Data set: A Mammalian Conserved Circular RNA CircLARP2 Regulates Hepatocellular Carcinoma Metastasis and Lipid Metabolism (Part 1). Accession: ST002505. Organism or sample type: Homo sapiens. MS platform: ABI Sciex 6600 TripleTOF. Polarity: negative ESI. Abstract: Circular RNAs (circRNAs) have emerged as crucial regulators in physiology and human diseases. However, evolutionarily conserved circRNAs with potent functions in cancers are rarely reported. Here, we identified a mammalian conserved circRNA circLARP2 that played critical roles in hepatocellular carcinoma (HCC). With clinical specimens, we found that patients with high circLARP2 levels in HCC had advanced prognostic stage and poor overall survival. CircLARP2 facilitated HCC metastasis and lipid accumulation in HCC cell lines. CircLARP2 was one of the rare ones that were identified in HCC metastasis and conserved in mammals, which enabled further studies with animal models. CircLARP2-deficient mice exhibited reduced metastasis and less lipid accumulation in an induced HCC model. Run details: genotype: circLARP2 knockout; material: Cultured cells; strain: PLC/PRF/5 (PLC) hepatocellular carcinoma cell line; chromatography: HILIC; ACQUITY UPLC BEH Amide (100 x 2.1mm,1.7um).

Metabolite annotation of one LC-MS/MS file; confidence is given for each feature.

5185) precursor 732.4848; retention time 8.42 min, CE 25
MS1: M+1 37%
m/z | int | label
732.485 | 16.9 | C38H71NO10P- (precursor)
645.452 | 62.5 | C35H66O8P-
409.238 | 22.6 | C19H38O7P-
407.223 | 3.1 | 
391.227 | 65.1 | C19H36O6P-
389.211 | 14.6 | C19H34O6P-
255.234 | 100.0 | C16H31O2-
253.218 | 39.0 | C16H29O2-
152.995 | 44.4 | C3H6O5P-
78.958 | 20.8 | 
-> Lipid: PS 16:0_16:1 (C38H72NO10P, [M-H]-). Chain lengths come from the fragments; sn-positions and double-bond positions are open.

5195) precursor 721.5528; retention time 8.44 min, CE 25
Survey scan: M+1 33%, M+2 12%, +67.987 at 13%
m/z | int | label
661.531 | 100.0 | C36H74N2O6P-
281.250 | 5.8 | C18H33O2-
256.237 | 2.7 | 
255.234 | 8.3 | C16H31O2-
254.221 | 4.2 | 
253.218 | 2.7 | 
168.043 | 19.8 | C4H11NO4P-
152.995 | 4.6 | 
78.958 | 7.6 | 
-> Level 3: SM 32:0;O2 | C37H77N2O6P | [M+HCOO]-. Sum composition; the individual chains are not resolved.

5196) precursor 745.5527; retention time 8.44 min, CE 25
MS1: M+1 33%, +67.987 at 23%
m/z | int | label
685.532 | 100.0 | C38H74N2O6P-
281.250 | 20.5 | C18H33O2-
279.234 | 2.6 | 
255.236 | 2.3 | 
253.218 | 8.7 | C16H29O2-
168.043 | 21.9 | C4H11NO4P-
152.996 | 3.6 | 
78.958 | 6.8 | 
-> Fragments are those of a sphingomyelin. Mass fits SM 34:2;O2, C39H77N2O6P, as [M+HCOO]-.

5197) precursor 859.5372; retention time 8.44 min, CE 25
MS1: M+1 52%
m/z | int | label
859.537 | 100.0 | C45H80O13P- (precursor)
579.297 | 10.2 | C27H48O11P-
417.243 | 14.1 | C21H38O6P-
297.040 | 6.1 | C9H14O9P-
281.250 | 35.7 | C18H33O2-
279.234 | 33.4 | C18H31O2-
241.012 | 32.9 | C6H10O8P-
223.002 | 8.1 | C6H8O7P-
152.996 | 9.9 | C3H6O5P-
78.958 | 5.6 | 
-> [M-H]- of PI 18:1_18:2, C45H81O13P (rule-based lipid annotation).

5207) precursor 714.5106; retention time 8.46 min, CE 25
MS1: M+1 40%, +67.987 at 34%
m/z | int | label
714.511 | 13.0 | C39H73NO8P- (precursor)
478.296 | 3.4 | 
279.234 | 20.2 | C18H31O2-
253.218 | 100.0 | C16H29O2-
227.202 | 10.7 | C14H27O2-
168.043 | 2.9 | 
-> Composition C39H73NO8P-; not identified further.

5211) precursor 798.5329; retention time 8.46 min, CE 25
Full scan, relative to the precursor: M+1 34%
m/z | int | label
798.545 | 21.8 | 
738.512 | 42.4 | C41H73NO8P-
306.254 | 19.6 | 
305.251 | 26.7 | C20H33O2-
303.234 | 38.6 | C20H31O2-
282.253 | 26.1 | 
281.250 | 100.0 | C18H33O2-
275.203 | 17.2 | C18H27O2-
249.186 | 48.2 | C16H25O2-
227.203 | 21.0 | C14H27O2-
-> PC 34:4, C42H76NO8P, [M+HCOO]-; phosphatidylcholine by its class-specific fragments. Only the total of carbons and double bonds is known.

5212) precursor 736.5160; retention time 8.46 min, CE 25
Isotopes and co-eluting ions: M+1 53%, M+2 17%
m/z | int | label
676.531 | 91.7 | 
675.538 | 10.3 | 
303.234 | 26.5 | C20H31O2-
277.220 | 10.9 | 
255.233 | 22.9 | C16H31O2-
253.219 | 13.7 | C16H29O2-
241.218 | 100.0 | C15H29O2-
227.202 | 78.0 | C14H27O2-
213.186 | 14.0 | C13H25O2-
168.043 | 18.6 | C8H8O4-•
-> [M+HCOO]- of PC 29:0, C37H74NO8P.

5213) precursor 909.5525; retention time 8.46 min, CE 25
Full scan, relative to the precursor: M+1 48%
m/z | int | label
909.556 | 100.0 | C49H82O13P- (precursor)
417.243 | 14.3 | C21H38O6P-
329.249 | 21.0 | C22H33O2-
307.266 | 15.6 | 
303.234 | 10.6 | C20H31O2-
301.945 | 9.1 | 
281.250 | 30.3 | C18H33O2-
241.012 | 38.5 | C6H10O8P-
152.996 | 11.8 | C3H6O5P-
112.985 | 9.5 | 
-> Lipid: PI 40:6 (C49H83O13P, [M-H]-). Sum composition; the individual chains are not resolved.

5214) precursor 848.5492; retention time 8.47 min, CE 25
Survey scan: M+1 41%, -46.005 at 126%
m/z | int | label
788.524 | 50.0 | 
780.481 | 79.1 | 
327.235 | 87.4 | C22H31O2-
301.954 | 29.2 | 
283.245 | 39.9 | C21H31-
281.251 | 26.2 | 
253.219 | 100.0 | C16H29O2-
158.978 | 30.1 | 
130.984 | 17.6 | 
112.985 | 17.2 | 
-> Level 3: PC 16:1_22:6 | C46H78NO8P | [M+HCOO]-.

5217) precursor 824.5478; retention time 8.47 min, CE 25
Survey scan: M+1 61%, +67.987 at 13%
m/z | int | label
764.526 | 36.7 | C43H75NO8P-
478.295 | 7.5 | C23H45NO7P-
329.249 | 3.5 | 
303.234 | 100.0 | C20H31O2-
281.250 | 3.1 | 
277.219 | 3.1 | 
259.244 | 6.3 | C19H31-
253.218 | 50.0 | C16H29O2-
224.070 | 3.3 | 
168.043 | 4.2 | C4H11NO4P-
-> [M+HCOO]- of PC 16:1_20:4, C44H78NO8P (rule-based lipid annotation).

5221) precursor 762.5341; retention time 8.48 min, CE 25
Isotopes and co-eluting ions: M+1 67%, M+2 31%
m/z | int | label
702.511 | 47.7 | C38H73NO8P-
478.299 | 4.8 | 
460.283 | 4.2 | 
327.234 | 4.5 | C22H31O2-
281.251 | 5.9 | 
255.233 | 3.8 | 
254.222 | 6.3 | 
253.218 | 79.5 | C16H29O2-
241.218 | 100.0 | C15H29O2-
213.187 | 5.1 | C13H25O2-
-> Lipid: PC 15:0_16:1 (C39H76NO8P, [M+HCOO]-). Chain lengths come from the fragments; sn-positions and double-bond positions are open.

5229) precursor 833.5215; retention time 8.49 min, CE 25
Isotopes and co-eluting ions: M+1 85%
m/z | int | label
833.522 | 100.0 | C43H78O13P- (precursor)
553.281 | 6.8 | C25H46O11P-
417.242 | 11.8 | C21H38O6P-
391.228 | 9.2 | C19H36O6P-
281.249 | 21.2 | C18H33O2-
279.234 | 19.1 | C18H31O2-
255.234 | 17.5 | C16H31O2-
253.218 | 12.8 | C16H29O2-
241.012 | 25.9 | C6H10O8P-
152.995 | 13.2 | C3H6O5P-
-> Lipid: PI 34:2 (C43H79O13P, [M-H]-).
